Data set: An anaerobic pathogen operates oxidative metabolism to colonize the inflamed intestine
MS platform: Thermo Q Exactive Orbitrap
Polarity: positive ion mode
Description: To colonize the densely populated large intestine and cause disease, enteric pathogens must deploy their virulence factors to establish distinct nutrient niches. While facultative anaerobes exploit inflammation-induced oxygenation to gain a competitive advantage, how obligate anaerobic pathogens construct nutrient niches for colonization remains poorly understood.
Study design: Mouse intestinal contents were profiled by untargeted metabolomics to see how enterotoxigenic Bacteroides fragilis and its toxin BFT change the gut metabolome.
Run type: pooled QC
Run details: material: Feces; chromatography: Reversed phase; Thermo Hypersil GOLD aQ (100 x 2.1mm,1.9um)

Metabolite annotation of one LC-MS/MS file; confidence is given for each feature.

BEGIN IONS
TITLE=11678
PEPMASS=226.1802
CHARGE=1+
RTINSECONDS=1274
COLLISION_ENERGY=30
67.0543 353 C5H7+
81.0706 913 C6H9+
83.0859 240 C6H11+
90.9769 234
93.0701 260 C7H9+
95.0859 811 C7H11+
107.0852 468 C8H11+
121.1009 280 C9H13+
131.0858 332 C10H11+ (C3H13NO2 lost)
149.1326 228 C11H17+ (C2H7NO2 lost)
163.1479 420 C12H19+ (CH5NO2 lost)
173.1327 915 C13H17+ (2 H2O + NH3 lost)
180.1744 254 C12H22N+ (CH2O2 lost)
191.1432 289 C13H19O+ (H2O + NH3 lost)
202.8953 270
209.1539 379 C13H21O2+ (NH3 lost)
220.9058 451
226.1805 999 C13H24NO2+ (precursor)
END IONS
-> Ion formula C13H24NO2+; adduct and structure open. Confidence 0.98.

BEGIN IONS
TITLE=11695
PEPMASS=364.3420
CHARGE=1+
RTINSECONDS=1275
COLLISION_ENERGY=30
89.0601 532
107.9673 72
133.0861 94
151.0967 999 C6H15O4+
174.0167 40
188.0442 51
232.7340 51
245.7835 43
266.8143 51
319.2846 54 C18H39O4+ (C2H7N lost)
END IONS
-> Ion C20H46NO4+, likely [M+NH4]+ of C20H42O4; structure open. Confidence 0.93.
Candidates for C20H42O4 [M+NH4]+, with the chance of each: 2-[2-(2-tetradecoxyethoxy)ethoxy]ethanol, CCCCCCCCCCCCCCOCCOCCOCCO (0.58); other (0.42)

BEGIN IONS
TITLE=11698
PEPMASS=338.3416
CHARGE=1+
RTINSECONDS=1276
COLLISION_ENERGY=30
55.0545 73 C4H7+
57.0701 177 C4H9+
69.0699 187 C5H9+
71.0854 83 C5H11+
81.0702 91 C6H9+
83.0858 185 C6H11+
85.1016 50
95.0855 104 C7H11+
97.1011 161 C7H13+
107.9666 98
109.1011 49 C8H13+
111.1168 71 C8H15+
114.0913 55 C6H12NO+
121.1008 54 C9H13+
163.1476 48
303.3048 132 C22H39+ (H2O + NH3 lost)
321.3157 238 C22H41O+ (NH3 lost)
338.3419 999 C22H44NO+ (precursor)
END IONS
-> [M+H]+ of FA 22:1 amide, C22H43NO; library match, given at the level the spectrum supports.

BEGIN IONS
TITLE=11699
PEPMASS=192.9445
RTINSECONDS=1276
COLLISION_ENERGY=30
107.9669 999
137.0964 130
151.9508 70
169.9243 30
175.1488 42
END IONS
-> Not annotated.

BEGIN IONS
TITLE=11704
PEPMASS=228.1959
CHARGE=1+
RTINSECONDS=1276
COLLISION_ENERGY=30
55.0545 238 C4H7+
67.0544 349 C5H7+
69.0699 261 C5H9+
81.0703 418 C6H9+
83.0859 413 C6H11+
93.0700 159 C7H9+
95.0859 999 C7H11+
97.1011 325 C7H13+
109.1013 656 C8H13+
119.0851 108 C9H11+
123.1167 104 C9H15+
133.1010 165 C10H13+ (C3H13NO2 lost)
149.1328 108 C11H17+ (C2H9NO2 lost)
151.1478 135 C11H19+ (C2H7NO2 lost)
175.1483 910 C13H19+ (2 H2O + NH3 lost)
193.1590 619 C13H21O+ (H2O + NH3 lost)
211.1693 242 C13H23O2+ (NH3 lost)
228.1964 419 C13H26NO2+ (precursor)
END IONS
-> Ion formula C13H26NO2+; adduct and structure open. Class: Fatty Acyls. Confidence 1.00.

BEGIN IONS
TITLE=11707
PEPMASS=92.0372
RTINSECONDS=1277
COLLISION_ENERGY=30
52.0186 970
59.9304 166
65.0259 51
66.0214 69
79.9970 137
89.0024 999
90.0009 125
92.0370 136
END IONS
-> No annotation.

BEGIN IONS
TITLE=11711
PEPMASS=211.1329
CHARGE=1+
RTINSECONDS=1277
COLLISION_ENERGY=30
67.0544 32 C5H7+
83.0855 48 C6H11+
95.0857 50 C7H11+
99.0810 33 C6H11O+
111.0438 61 C6H7O2+
123.0804 447 C8H11O+ (C4H8O2 lost)
125.0964 33 C8H13O+ (C4H6O2 lost)
151.1118 40 C10H15O+ (C2H4O2 lost)
153.0912 342 C9H13O2+ (C3H6O lost)
165.1286 30
175.1485 45
193.1231 60 C12H17O2+ (H2O lost)
193.1590 51
193.1944 35
211.1329 999 C12H19O3+ (precursor)
END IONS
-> Ion formula C12H19O3+; adduct and structure open. Confidence 1.00.

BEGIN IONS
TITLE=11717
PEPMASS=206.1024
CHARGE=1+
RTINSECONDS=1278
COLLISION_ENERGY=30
73.0284 999 C3H5O2+
88.0760 91 C4H10NO+
114.0917 61 C6H12NO+ (C2H4O4 lost)
116.0532 46
118.9495 105
134.0810 50 C5H12NO3+ (C3H4O2 lost)
160.0970 699 C7H14NO3+ (CH2O2 lost)
182.9526 59
206.1025 724 C8H16NO5+ (precursor)
END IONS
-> Ion C8H16NO5+, likely [M+H]+ of C8H15NO5; structure open. Confidence 0.89.
Candidates for C8H15NO5 [M+H]+, with the chance of each: O=COCCN(CCO)CCOC=O (in silico) (0.12); other (0.88)

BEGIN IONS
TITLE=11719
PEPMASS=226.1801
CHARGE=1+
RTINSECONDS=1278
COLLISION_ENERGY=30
67.0544 220 C5H7+
81.0704 649 C6H9+
83.0858 193 C6H11+
90.9771 174
93.0702 264 C7H9+
95.0856 631 C7H11+
107.0858 427 C8H11+
121.1015 163 C9H13+
131.0860 181 C10H11+ (C3H13NO2 lost)
135.0807 145
163.1486 270 C12H19+ (CH5NO2 lost)
173.1324 720 C13H17+ (2 H2O + NH3 lost)
180.1747 309 C12H22N+ (CH2O2 lost)
191.1435 184 C13H19O+ (H2O + NH3 lost)
202.8953 268
209.1538 301 C13H21O2+ (NH3 lost)
220.9063 269
226.1800 999 C13H24NO2+ (precursor)
END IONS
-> Ion formula C13H24NO2+; adduct and structure open. Confidence 0.98.

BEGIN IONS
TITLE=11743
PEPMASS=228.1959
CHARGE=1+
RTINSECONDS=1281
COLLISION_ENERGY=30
55.0547 184 C4H7+
60.0447 131 C2H6NO+
67.0543 387 C5H7+
69.0700 220 C5H9+
80.9484 123
81.0704 419 C6H9+
83.0861 493 C6H11+
93.0702 119 C7H9+
95.0858 999 C7H11+
97.0650 133 C6H9O+
97.1015 271 C7H13+
109.1013 694 C8H13+
111.0806 140 C7H11O+
133.1015 176 C10H13+ (C3H13NO2 lost)
175.1483 740 C13H19+ (2 H2O + NH3 lost)
193.1591 481 C13H21O+ (H2O + NH3 lost)
211.1696 273 C13H23O2+ (NH3 lost)
228.1954 419 C13H26NO2+ (precursor)
END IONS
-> Ion formula C13H26NO2+; adduct and structure open. Confidence 1.00.

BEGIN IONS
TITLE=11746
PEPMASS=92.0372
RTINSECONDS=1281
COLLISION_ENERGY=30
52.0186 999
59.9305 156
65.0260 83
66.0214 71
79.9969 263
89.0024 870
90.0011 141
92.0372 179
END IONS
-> Unassigned.

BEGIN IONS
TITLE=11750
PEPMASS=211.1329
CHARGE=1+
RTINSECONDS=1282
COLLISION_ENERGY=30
67.0544 36 C5H7+
71.0490 54 C4H7O+
81.0701 39 C6H9+
95.0859 73 C7H11+
111.0438 107 C6H7O2+
123.0805 444 C8H11O+ (C4H8O2 lost)
125.0962 61 C8H13O+ (C4H6O2 lost)
151.1119 93 C10H15O+ (C2H4O2 lost)
153.0913 396 C9H13O2+ (C3H6O lost)
165.1273 64 C11H17O+ (CH2O2 lost)
187.7720 51
193.1588 54
211.1327 999 C12H19O3+ (precursor)
END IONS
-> Ion formula C12H19O3+; adduct and structure open. Confidence 1.00.

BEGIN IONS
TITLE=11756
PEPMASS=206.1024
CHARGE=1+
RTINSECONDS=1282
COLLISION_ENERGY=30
51.9133 47
73.0285 999 C3H5O2+
88.0763 136 C4H10NO+
114.0913 72 C6H12NO+ (C2H4O4 lost)
116.0531 58
118.9498 86
134.0812 80 C5H12NO3+ (C3H4O2 lost)
160.0970 812 C7H14NO3+ (CH2O2 lost)
182.9540 83
206.1027 793 C8H16NO5+ (precursor)
END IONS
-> Ion C8H16NO5+, likely [M+H]+ of C8H15NO5; structure open. Class: Carboxylic acids and derivatives. Confidence 0.88.
Candidates for C8H15NO5 [M+H]+, with the chance of each: O=COCCN(CCO)CCOC=O (in silico) (0.12); other (0.88)

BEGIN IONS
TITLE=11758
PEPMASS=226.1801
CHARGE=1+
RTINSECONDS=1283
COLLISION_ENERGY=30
67.0543 283 C5H7+
81.0704 705 C6H9+
83.0861 206 C6H11+
90.9770 326
93.0700 273 C7H9+
95.0861 580 C7H11+
107.0855 494 C8H11+
121.1013 169 C9H13+
131.0855 199 C10H11+ (C3H13NO2 lost)
161.9695 191
163.1485 402 C12H19+ (CH5NO2 lost)
173.1327 737 C13H17+ (2 H2O + NH3 lost)
180.1754 182 C12H22N+ (CH2O2 lost)
191.1438 229 C13H19O+ (H2O + NH3 lost)
202.8967 187
209.1539 386 C13H21O2+ (NH3 lost)
220.9063 440
226.1803 999 C13H24NO2+ (precursor)
END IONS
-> Ion formula C13H24NO2+; adduct and structure open. Confidence 0.98.

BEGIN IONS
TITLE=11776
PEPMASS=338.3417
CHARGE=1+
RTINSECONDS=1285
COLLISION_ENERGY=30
55.0545 66 C4H7+
57.0701 165 C4H9+
69.0701 194 C5H9+
71.0854 104 C5H11+
81.0704 93 C6H9+
83.0859 182 C6H11+
95.0854 81 C7H11+
97.1015 164 C7H13+
100.0757 69 C5H10NO+
107.0853 66 C8H11+
107.9668 129
109.1008 58 C8H13+
111.1166 83 C8H15+
114.0914 53
135.1167 75 C10H15+
303.3037 114
321.3160 223 C22H41O+ (NH3 lost)
338.3415 999 C22H44NO+ (precursor)
END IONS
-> FA 22:1 amide, C22H43NO, [M+H]+ (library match). The chain is known only by its carbons and double bonds.

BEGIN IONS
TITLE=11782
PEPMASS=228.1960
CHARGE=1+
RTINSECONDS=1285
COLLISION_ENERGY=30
55.0547 219 C4H7+
60.0446 128 C2H6NO+
67.0544 319 C5H7+
69.0700 243 C5H9+
81.0704 551 C6H9+
83.0861 463 C6H11+
95.0858 999 C7H11+
97.0653 136 C6H9O+
97.1017 353 C7H13+
109.1013 621 C8H13+
119.0853 205 C9H11+
133.1014 198 C10H13+ (C3H13NO2 lost)
147.1173 165 C11H15+ (C2H11NO2 lost)
151.1486 137 C11H19+ (C2H7NO2 lost)
175.1484 904 C13H19+ (2 H2O + NH3 lost)
193.1590 627 C13H21O+ (H2O + NH3 lost)
211.1701 305 C13H23O2+ (NH3 lost)
228.1973 352 C13H26NO2+ (precursor)
END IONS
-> Ion formula C13H26NO2+; adduct and structure open. Confidence 1.00.

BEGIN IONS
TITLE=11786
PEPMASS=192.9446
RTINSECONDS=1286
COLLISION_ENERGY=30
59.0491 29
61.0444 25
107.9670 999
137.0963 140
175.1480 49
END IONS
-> No annotation.

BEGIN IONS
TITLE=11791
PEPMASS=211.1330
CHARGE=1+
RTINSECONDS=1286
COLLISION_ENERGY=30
67.0547 38 C5H7+
71.0493 35 C4H7O+
80.9486 45
95.0860 84 C7H11+
104.9900 37
111.0442 54 C6H7O2+
123.0806 443 C8H11O+ (C4H8O2 lost)
125.0962 55 C8H13O+ (C4H6O2 lost)
151.1114 49 C10H15O+ (C2H4O2 lost)
153.0914 345 C9H13O2+ (C3H6O lost)
165.1275 63 C11H17O+ (CH2O2 lost)
193.1227 46 C12H17O2+ (H2O lost)
193.1582 34
211.1330 999 C12H19O3+ (precursor)
END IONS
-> Ion formula C12H19O3+; adduct and structure open. Confidence 1.00.

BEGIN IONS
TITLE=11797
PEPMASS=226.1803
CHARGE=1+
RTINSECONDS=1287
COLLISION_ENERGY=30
67.0544 225 C5H7+
69.0699 173 C5H9+
81.0703 583 C6H9+
90.9773 147
93.0700 249 C7H9+
95.0859 455 C7H11+
107.0855 374 C8H11+
131.0855 162 C10H11+ (C3H13NO2 lost)
149.1327 162 C11H17+ (C2H7NO2 lost)
163.1488 248 C12H19+ (CH5NO2 lost)
173.1326 637 C13H17+ (2 H2O + NH3 lost)
174.9012 157
191.1434 240 C13H19O+ (H2O + NH3 lost)
202.8961 194
208.1704 186 C13H22NO+ (H2O lost)
209.1535 299 C13H21O2+ (NH3 lost)
220.9072 378
226.1803 999 C13H24NO2+ (precursor)
END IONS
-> Ion formula C13H24NO2+; adduct and structure open. Confidence 0.98.

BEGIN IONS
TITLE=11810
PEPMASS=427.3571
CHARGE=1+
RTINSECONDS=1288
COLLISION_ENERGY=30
69.0700 250 C5H9+
81.0704 83 C6H9+
83.0858 142 C6H11+
107.0858 88 C8H11+
107.9669 132
149.1327 93 C11H17+
162.7975 80
165.0909 999 C10H13O2+
167.9976 84
175.1485 156 C13H19+
177.1644 102 C13H21+
189.1640 100 C14H21+
201.1637 112 C15H21+
205.1226 115 C13H17O2+
215.1799 122 C16H23+
225.9478 86
409.3467 290 C29H45O+ (H2O lost)
427.3568 565 C29H47O2+ (precursor)
END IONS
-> Ion formula probably C29H47O2+. Confidence 0.84.

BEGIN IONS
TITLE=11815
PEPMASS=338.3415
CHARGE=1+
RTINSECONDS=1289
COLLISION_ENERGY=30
55.0546 73 C4H7+
57.0701 167 C4H9+
67.0544 53
69.0699 184 C5H9+
71.0855 102 C5H11+
81.0703 100 C6H9+
83.0860 137 C6H11+
95.0859 103 C7H11+
97.1014 141 C7H13+
100.0758 58 C5H10NO+
107.9665 102
111.1167 66 C8H15+
114.0911 57 C6H12NO+
121.1013 53 C9H13+
135.1173 87 C10H15+
303.3050 132 C22H39+ (H2O + NH3 lost)
321.3141 215
338.3416 999 C22H44NO+ (precursor)
END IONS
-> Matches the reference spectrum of FA 22:1 amide: C22H43NO, ion [M+H]+.

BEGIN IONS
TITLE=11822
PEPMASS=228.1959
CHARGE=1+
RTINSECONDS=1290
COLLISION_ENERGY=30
55.0545 236 C4H7+
67.0542 311 C5H7+
69.0699 196 C5H9+
80.9484 80
81.0703 436 C6H9+
83.0862 306 C6H11+
93.0702 93 C7H9+
95.0858 999 C7H11+
97.1012 260 C7H13+
109.1011 518 C8H13+
111.0805 128 C7H11O+
119.0856 211 C9H11+
133.1016 197 C10H13+ (C3H13NO2 lost)
151.1482 105 C11H19+ (C2H7NO2 lost)
175.1485 720 C13H19+ (2 H2O + NH3 lost)
193.1591 562 C13H21O+ (H2O + NH3 lost)
211.1697 232 C13H23O2+ (NH3 lost)
228.1971 297 C13H26NO2+ (precursor)
END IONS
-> Ion formula C13H26NO2+; adduct and structure open. Confidence 1.00.

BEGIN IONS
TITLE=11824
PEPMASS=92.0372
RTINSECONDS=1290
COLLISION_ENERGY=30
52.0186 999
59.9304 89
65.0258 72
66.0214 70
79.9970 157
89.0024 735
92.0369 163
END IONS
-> Unassigned.

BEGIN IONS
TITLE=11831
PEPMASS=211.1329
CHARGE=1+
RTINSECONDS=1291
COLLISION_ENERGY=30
55.0547 32 C4H7+
77.0154 31
81.0703 37 C6H9+
95.0856 50 C7H11+
111.0438 89 C6H7O2+
123.0804 429 C8H11O+ (C4H8O2 lost)
151.1120 44 C10H15O+ (C2H4O2 lost)
153.0910 419 C9H13O2+ (C3H6O lost)
165.1274 50 C11H17O+ (CH2O2 lost)
169.1236 44
193.1230 64 C12H17O2+ (H2O lost)
193.1567 37
211.1330 999 C12H19O3+ (precursor)
END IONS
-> Ion formula C12H19O3+; adduct and structure open. Confidence 1.00.

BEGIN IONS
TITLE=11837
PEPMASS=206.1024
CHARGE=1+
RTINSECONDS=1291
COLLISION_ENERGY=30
73.0284 999 C3H5O2+
88.0762 95 C4H10NO+
116.0531 69
118.9495 104
160.0970 722 C7H14NO3+ (CH2O2 lost)
206.1025 743 C8H16NO5+ (precursor)
END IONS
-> Ion C8H16NO5+, likely [M+H]+ of C8H15NO5; structure open. Class: Carboxylic acids and derivatives. Confidence 0.88.
Candidates for C8H15NO5 [M+H]+, with the chance of each: O=COCCN(CCO)CCOC=O (in silico) (0.12); other (0.88)

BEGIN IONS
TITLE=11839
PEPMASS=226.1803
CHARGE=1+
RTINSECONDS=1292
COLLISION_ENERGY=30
67.0542 274 C5H7+
81.0704 715 C6H9+
83.0861 177 C6H11+
90.9769 310
93.0699 327 C7H9+
95.0858 776 C7H11+
107.0855 364 C8H11+
147.1175 191 C11H15+ (C2H9NO2 lost)
149.1322 166 C11H17+ (C2H7NO2 lost)
163.1489 266 C12H19+ (CH5NO2 lost)
173.1333 771 C13H17+ (2 H2O + NH3 lost)
174.9017 182
180.1750 214 C12H22N+ (CH2O2 lost)
191.1421 213
202.8952 263
209.1535 248 C13H21O2+ (NH3 lost)
220.9071 488
226.1799 999 C13H24NO2+ (precursor)
END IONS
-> Ion formula C13H24NO2+; adduct and structure open. Confidence 0.98.

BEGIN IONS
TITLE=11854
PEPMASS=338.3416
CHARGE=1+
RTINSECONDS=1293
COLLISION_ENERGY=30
55.0546 70 C4H7+
57.0701 99 C4H9+
69.0702 166 C5H9+
71.0855 76 C5H11+
81.0702 63 C6H9+
83.0861 169 C6H11+
85.1016 68 C6H13+
95.0857 90 C7H11+
97.0650 47 C6H9O+
97.1013 136 C7H13+
107.9668 74
111.1162 61 C8H15+
114.0914 58 C6H12NO+
135.1170 67 C10H15+
184.8890 46
303.3047 124 C22H39+ (H2O + NH3 lost)
321.3160 225 C22H41O+ (NH3 lost)
338.3417 999 C22H44NO+ (precursor)
END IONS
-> Tentative: FA 22:1 amide (C22H43NO, [M+H]+). Double-bond position and branching are not determined.

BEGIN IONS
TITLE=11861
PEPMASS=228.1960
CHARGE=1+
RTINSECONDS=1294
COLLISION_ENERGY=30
55.0547 250 C4H7+
67.0545 271 C5H7+
69.0701 271 C5H9+
81.0704 447 C6H9+
83.0861 412 C6H11+
93.0701 115 C7H9+
95.0859 999 C7H11+
97.1018 321 C7H13+
109.1012 522 C8H13+
111.0804 110 C7H11O+
119.0859 198 C9H11+
123.1169 162 C9H15+
133.1015 213 C10H13+ (C3H13NO2 lost)
147.1174 128 C11H15+ (C2H11NO2 lost)
175.1480 852 C13H19+ (2 H2O + NH3 lost)
193.1594 593 C13H21O+ (H2O + NH3 lost)
211.1697 255 C13H23O2+ (NH3 lost)
228.1973 308 C13H26NO2+ (precursor)
END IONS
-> Ion formula C13H26NO2+; adduct and structure open. Confidence 1.00.

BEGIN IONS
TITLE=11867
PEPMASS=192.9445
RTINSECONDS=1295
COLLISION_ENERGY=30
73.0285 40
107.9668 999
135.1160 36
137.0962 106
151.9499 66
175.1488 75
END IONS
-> No confident match or formula.
